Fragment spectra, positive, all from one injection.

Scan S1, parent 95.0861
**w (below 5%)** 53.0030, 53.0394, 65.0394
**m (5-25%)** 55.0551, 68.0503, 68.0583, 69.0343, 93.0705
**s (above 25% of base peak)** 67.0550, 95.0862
The ion is C7H11+. Estimated probability 1.00. RT = 487 s.
Assigned peaks: m/z 55.0551 C4H7+; m/z 65.0394 C5H5+; m/z 67.0550 C5H7+; m/z 95.0862 precursor

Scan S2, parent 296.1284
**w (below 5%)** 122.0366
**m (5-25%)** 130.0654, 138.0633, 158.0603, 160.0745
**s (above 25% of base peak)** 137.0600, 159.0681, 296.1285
Ion C18H18NO3+, likely [M+H]+ of C18H17NO3; structure open. Estimated probability 0.99. RT = 487 s.
Assigned peaks: m/z 130.0654 C9H8N+; m/z 137.0600 C8H9O2+; m/z 158.0603 C10H8NO+; m/z 159.0681 C10H9NO+•; m/z 296.1285 precursor

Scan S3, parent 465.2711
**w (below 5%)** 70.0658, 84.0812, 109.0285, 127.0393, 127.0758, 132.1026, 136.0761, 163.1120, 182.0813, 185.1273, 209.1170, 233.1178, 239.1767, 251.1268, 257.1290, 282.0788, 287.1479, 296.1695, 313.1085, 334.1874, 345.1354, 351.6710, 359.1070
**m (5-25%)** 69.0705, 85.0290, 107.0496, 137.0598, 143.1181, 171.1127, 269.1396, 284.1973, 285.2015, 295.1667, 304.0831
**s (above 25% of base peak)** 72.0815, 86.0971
Ion C23H37N4O6+, likely [M+H]+ of C23H36N4O6; structure open. Class: Polypeptides. Estimated probability 0.95. RT = 488 s.
Assigned peaks: m/z 69.0705 C5H9+; m/z 72.0815 C4H10N+; m/z 85.0290 C4H5O2+; m/z 86.0971 C5H12N+; m/z 107.0496 C7H7O+; m/z 137.0598 C8H9O2+; m/z 143.1181 C7H15N2O+; m/z 171.1127 C8H15N2O2+; m/z 269.1396 C14H21O5+; m/z 284.1973 C14H26N3O3+; m/z 295.1667 C15H23N2O4+

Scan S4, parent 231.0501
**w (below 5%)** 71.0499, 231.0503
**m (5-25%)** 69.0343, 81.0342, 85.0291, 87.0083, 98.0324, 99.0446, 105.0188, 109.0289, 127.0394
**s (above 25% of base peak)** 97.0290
The ion is C9H11O7+. Estimated probability 0.99. RT = 488 s.
Assigned peaks: m/z 69.0343 C4H5O+; m/z 81.0342 C5H5O+; m/z 85.0291 C4H5O2+; m/z 87.0083 C3H3O3+; m/z 97.0290 C5H5O2+; m/z 99.0446 C5H7O2+; m/z 105.0188 C3H5O4+; m/z 109.0289 C6H5O2+; m/z 127.0394 C6H7O3+; m/z 231.0503 precursor

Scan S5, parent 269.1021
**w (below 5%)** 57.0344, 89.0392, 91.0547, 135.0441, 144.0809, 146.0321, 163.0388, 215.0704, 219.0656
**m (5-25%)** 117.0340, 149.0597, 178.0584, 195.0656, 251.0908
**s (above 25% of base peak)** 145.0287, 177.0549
Ion C13H17O6+, likely [M+H]+ of C13H16O6; structure open. Class: Cinnamic acids and derivatives. Estimated probability 0.96. RT = 489 s.
Structure candidates for C13H16O6 [M+H]+, most likely first: 0.14 COc1cc(C=CC(=O)O)ccc1OCC(O)CO; 0.86 something else
Assigned peaks: m/z 57.0344 C3H5O+; m/z 89.0392 C7H5+; m/z 117.0340 C8H5O+; m/z 145.0287 C9H5O2+; m/z 149.0597 C9H9O2+; m/z 163.0388 C9H7O3+; m/z 177.0549 C10H9O3+; m/z 195.0656 C10H11O4+

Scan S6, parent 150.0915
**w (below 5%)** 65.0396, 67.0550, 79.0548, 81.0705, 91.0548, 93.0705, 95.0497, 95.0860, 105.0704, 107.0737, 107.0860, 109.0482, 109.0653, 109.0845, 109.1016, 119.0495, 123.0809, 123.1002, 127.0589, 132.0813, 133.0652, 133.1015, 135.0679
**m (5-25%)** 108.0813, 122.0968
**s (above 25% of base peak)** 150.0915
The ion is C9H12NO+. Estimated probability 1.00. RT = 489 s.
Assigned peaks: m/z 67.0550 C5H7+; m/z 79.0548 C6H7+; m/z 81.0705 C6H9+; m/z 91.0548 C7H7+; m/z 93.0705 C7H9+; m/z 105.0704 C8H9+; m/z 107.0860 C8H11+; m/z 108.0813 C7H10N+; m/z 109.0653 C7H9O+; m/z 122.0968 C8H12N+; m/z 123.0809 C8H11O+; m/z 150.0915 precursor

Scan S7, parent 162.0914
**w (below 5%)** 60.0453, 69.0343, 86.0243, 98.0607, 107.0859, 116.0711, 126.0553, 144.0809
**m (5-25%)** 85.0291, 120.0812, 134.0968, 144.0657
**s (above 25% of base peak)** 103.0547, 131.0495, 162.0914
The ion is C10H12NO+. Estimated probability 0.99. RT = 489 s.
Assigned peaks: m/z 60.0453 C2H6NO+; m/z 103.0547 C8H7+; m/z 120.0812 C8H10N+; m/z 131.0495 C9H7O+; m/z 134.0968 C9H12N+; m/z 162.0914 precursor

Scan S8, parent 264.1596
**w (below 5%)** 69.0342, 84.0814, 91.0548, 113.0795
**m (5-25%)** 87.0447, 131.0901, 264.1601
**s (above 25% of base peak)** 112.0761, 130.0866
The ion is C15H22NO3+. Estimated probability 1.00. RT = 489 s.
Assigned peaks: m/z 87.0447 C4H7O2+; m/z 112.0761 C6H10NO+; m/z 130.0866 C6H12NO2+; m/z 264.1601 precursor

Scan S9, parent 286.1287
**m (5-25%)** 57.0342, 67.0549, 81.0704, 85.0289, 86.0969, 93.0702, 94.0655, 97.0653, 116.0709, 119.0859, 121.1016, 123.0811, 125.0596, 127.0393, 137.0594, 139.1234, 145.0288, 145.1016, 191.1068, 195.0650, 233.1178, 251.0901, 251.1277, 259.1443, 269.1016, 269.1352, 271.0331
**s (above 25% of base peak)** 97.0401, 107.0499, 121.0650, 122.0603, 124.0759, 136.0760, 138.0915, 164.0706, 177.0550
The ion is C13H20NO6+. Estimated probability 1.00. RT = 490 s.
Assigned peaks: m/z 57.0342 C3H5O+; m/z 67.0549 C5H7+; m/z 81.0704 C6H9+; m/z 85.0289 C4H5O2+; m/z 93.0702 C7H9+; m/z 97.0653 C6H9O+; m/z 107.0499 C7H7O+; m/z 119.0859 C9H11+; m/z 121.0650 C8H9O+; m/z 121.1016 C9H13+; m/z 123.0811 C8H11O+; m/z 125.0596 C7H9O2+; m/z 127.0393 C6H7O3+; m/z 137.0594 C8H9O2+; m/z 145.0288 C9H5O2+; m/z 145.1016 C11H13+; m/z 164.0706 C9H10NO2+; m/z 177.0550 C10H9O3+; m/z 191.1068 C12H15O2+; m/z 195.0650 C10H11O4+

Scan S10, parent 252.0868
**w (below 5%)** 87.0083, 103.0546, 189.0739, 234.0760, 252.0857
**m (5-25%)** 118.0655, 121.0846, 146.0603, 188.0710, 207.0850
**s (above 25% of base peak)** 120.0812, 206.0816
The ion is C12H14NO5+. Estimated probability 1.00. RT = 492 s.
Assigned peaks: m/z 118.0655 C8H8N+; m/z 120.0812 C8H10N+; m/z 146.0603 C9H8NO+; m/z 188.0710 C11H10NO2+; m/z 206.0816 C11H12NO3+; m/z 252.0857 precursor

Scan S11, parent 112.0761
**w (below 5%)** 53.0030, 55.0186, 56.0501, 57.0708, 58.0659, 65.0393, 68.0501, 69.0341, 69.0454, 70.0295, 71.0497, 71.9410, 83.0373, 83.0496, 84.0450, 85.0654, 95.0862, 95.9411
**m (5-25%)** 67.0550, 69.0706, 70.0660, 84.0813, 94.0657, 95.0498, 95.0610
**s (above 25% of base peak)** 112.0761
The ion is C6H10NO+. Estimated probability 1.00. RT = 492 s.
Structure candidates, most likely first: 0.18 vigabatrin, C=CC(N)CCC(=O)O as [M+H-H2O]+; 0.10 1,2,3,6-tetrahydroazepin-7-one, O=C1CC=CCCN1 as [M+H]+; 0.07 4-methyl-2,5-dihydro-1H-pyridin-6-one, CC1=CCNC(=O)C1 as [M+H]+; 0.03 4-prop-1-en-2-ylazetidin-2-one, C=C(C)C1CC(=O)N1 as [M+H]+; 0.62 something else
Assigned peaks: m/z 55.0186 C3H3O+; m/z 56.0501 C3H6N+; m/z 65.0393 C5H5+; m/z 67.0550 C5H7+; m/z 68.0501 C4H6N+; m/z 69.0341 C4H5O+; m/z 69.0706 C5H9+; m/z 70.0295 C3H4NO+; m/z 70.0660 C4H8N+; m/z 71.0497 C4H7O+; m/z 83.0496 C5H7O+; m/z 84.0450 C4H6NO+; m/z 84.0813 C5H10N+; m/z 85.0654 C5H9O+; m/z 94.0657 C6H8N+; m/z 95.0498 C6H7O+; m/z 112.0761 precursor

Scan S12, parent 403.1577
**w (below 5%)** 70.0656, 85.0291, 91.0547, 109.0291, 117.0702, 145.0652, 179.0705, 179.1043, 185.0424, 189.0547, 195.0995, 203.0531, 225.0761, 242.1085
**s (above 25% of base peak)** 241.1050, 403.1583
Ion C16H28NaO10+, likely [M+Na]+ of C16H28O10; structure open. Estimated probability 0.99. RT = 492 s.
Assigned peaks: m/z 91.0547 C7H7+; m/z 179.0705 C10H11O3+; m/z 185.0424 C6H10NaO5+; m/z 195.0995 C9H16NaO3+; m/z 203.0531 C6H12NaO6+; m/z 241.1050 C10H18NaO5+; m/z 403.1583 precursor

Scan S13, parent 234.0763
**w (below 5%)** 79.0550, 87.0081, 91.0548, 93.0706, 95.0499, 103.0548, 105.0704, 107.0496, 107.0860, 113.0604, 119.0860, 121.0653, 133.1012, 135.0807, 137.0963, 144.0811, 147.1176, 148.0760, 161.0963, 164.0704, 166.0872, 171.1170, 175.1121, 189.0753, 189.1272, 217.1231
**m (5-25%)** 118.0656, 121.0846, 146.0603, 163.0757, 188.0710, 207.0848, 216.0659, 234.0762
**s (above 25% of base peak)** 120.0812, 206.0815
The ion is C12H12NO4+. Class: Carboxylic acids and derivatives. Estimated probability 1.00. RT = 492 s.
Assigned peaks: m/z 93.0706 C7H9+; m/z 103.0548 C8H7+; m/z 118.0656 C8H8N+; m/z 120.0812 C8H10N+; m/z 146.0603 C9H8NO+; m/z 163.0757 C10H11O2+; m/z 188.0710 C11H10NO2+; m/z 206.0815 C11H12NO3+; m/z 216.0659 C12H10NO3+; m/z 234.0762 precursor

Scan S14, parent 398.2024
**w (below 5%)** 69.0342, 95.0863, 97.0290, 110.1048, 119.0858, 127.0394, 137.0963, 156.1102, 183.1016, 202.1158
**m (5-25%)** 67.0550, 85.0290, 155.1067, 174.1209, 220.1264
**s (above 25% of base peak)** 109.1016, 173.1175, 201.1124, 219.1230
Ion C16H32NO10+, likely [M+NH4]+ of C16H28O10; structure open. Estimated probability 0.99. RT = 493 s.
Assigned peaks: m/z 67.0550 C5H7+; m/z 85.0290 C4H5O2+; m/z 109.1016 C8H13+; m/z 155.1067 C9H15O2+; m/z 173.1175 C9H17O3+; m/z 201.1124 C10H17O4+; m/z 219.1230 C10H19O5+

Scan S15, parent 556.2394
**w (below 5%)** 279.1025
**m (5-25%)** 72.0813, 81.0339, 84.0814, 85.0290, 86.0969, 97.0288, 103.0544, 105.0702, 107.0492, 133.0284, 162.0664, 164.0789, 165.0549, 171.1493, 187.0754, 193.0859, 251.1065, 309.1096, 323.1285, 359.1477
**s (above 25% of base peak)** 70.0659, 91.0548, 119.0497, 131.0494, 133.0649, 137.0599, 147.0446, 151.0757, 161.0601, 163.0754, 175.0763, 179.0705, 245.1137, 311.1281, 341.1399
The ion is C26H38NO12+. Estimated probability 1.00. RT = 494 s.
Assigned peaks: m/z 81.0339 C5H5O+; m/z 85.0290 C4H5O2+; m/z 91.0548 C7H7+; m/z 97.0288 C5H5O2+; m/z 103.0544 C8H7+; m/z 105.0702 C8H9+; m/z 107.0492 C7H7O+; m/z 119.0497 C8H7O+; m/z 131.0494 C9H7O+; m/z 133.0284 C8H5O2+; m/z 133.0649 C9H9O+; m/z 137.0599 C8H9O2+; m/z 147.0446 C9H7O2+; m/z 151.0757 C9H11O2+; m/z 161.0601 C10H9O2+; m/z 163.0754 C10H11O2+; m/z 165.0549 C9H9O3+; m/z 175.0763 C11H11O2+; m/z 179.0705 C10H11O3+; m/z 187.0754 C12H11O2+; m/z 193.0859 C11H13O3+; m/z 279.1025 C18H15O3+

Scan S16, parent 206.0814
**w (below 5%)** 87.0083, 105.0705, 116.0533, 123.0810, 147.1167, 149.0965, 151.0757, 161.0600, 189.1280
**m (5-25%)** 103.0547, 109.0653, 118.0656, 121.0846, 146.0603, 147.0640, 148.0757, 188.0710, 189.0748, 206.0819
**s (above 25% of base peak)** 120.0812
The ion is C11H12NO3+. Possibly formed in the source. Estimated probability 1.00. Possibly an in-source product of S10. RT = 494 s.
Assigned peaks: m/z 103.0547 C8H7+; m/z 109.0653 C7H9O+; m/z 118.0656 C8H8N+; m/z 120.0812 C8H10N+; m/z 123.0810 C8H11O+; m/z 146.0603 C9H8NO+; m/z 148.0757 C9H10NO+; m/z 188.0710 C11H10NO2+; m/z 206.0819 precursor

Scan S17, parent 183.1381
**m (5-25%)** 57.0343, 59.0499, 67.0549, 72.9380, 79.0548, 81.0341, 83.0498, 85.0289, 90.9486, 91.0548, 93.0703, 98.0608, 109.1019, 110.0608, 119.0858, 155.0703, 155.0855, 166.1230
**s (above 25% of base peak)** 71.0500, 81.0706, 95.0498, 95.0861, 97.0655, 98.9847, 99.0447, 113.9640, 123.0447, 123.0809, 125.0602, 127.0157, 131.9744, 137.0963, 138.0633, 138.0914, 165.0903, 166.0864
The ion is C11H19O2+. Estimated probability 0.98. RT = 495 s.
Structure candidates for C11H18O2 [M+H]+, most likely first: 0.24 6-(3-hexenyl)tetrahydro-2H-pyran-2-one, CCC=CCCC1CCCC(=O)O1; 0.04 5-methyl-5-(4-methylpent-3-enyl)oxolan-2-one, CC(C)=CCCC1(C)CCC(=O)O1; 0.03 4-Hydroxy-4-methyl-7-decenoic acid gamma-lactone, CCC=CCCC1(C)CCC(=O)O1; 0.69 something else
Assigned peaks: m/z 57.0343 C3H5O+; m/z 59.0499 C3H7O+; m/z 67.0549 C5H7+; m/z 71.0500 C4H7O+; m/z 79.0548 C6H7+; m/z 81.0341 C5H5O+; m/z 81.0706 C6H9+; m/z 83.0498 C5H7O+; m/z 85.0289 C4H5O2+; m/z 91.0548 C7H7+; m/z 93.0703 C7H9+; m/z 95.0498 C6H7O+; m/z 95.0861 C7H11+; m/z 97.0655 C6H9O+; m/z 99.0447 C5H7O2+; m/z 109.1019 C8H13+; m/z 119.0858 C9H11+; m/z 123.0809 C8H11O+; m/z 125.0602 C7H9O2+; m/z 137.0963 C9H13O+

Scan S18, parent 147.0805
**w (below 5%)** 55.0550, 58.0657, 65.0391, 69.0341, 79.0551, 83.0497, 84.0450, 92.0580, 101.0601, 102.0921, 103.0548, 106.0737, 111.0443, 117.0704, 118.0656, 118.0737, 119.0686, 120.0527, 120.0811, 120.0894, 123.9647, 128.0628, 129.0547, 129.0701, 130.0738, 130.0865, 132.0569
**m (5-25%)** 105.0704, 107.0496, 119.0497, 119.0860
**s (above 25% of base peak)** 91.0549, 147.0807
The ion is C10H11O+. Estimated probability 1.00. RT = 495 s.
Assigned peaks: m/z 55.0550 C4H7+; m/z 65.0391 C5H5+; m/z 79.0551 C6H7+; m/z 91.0549 C7H7+; m/z 103.0548 C8H7+; m/z 105.0704 C8H9+; m/z 107.0496 C7H7O+; m/z 117.0704 C9H9+; m/z 119.0497 C8H7O+; m/z 119.0860 C9H11+; m/z 129.0701 C10H9+; m/z 147.0807 precursor

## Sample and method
Sample origin: Cyrtopodium glutiniferum
MS platform: Q Exactive Plus
Preparation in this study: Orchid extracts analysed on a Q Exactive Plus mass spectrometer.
Data set: Cyrtopodium glutiniferum Atlantic Forest
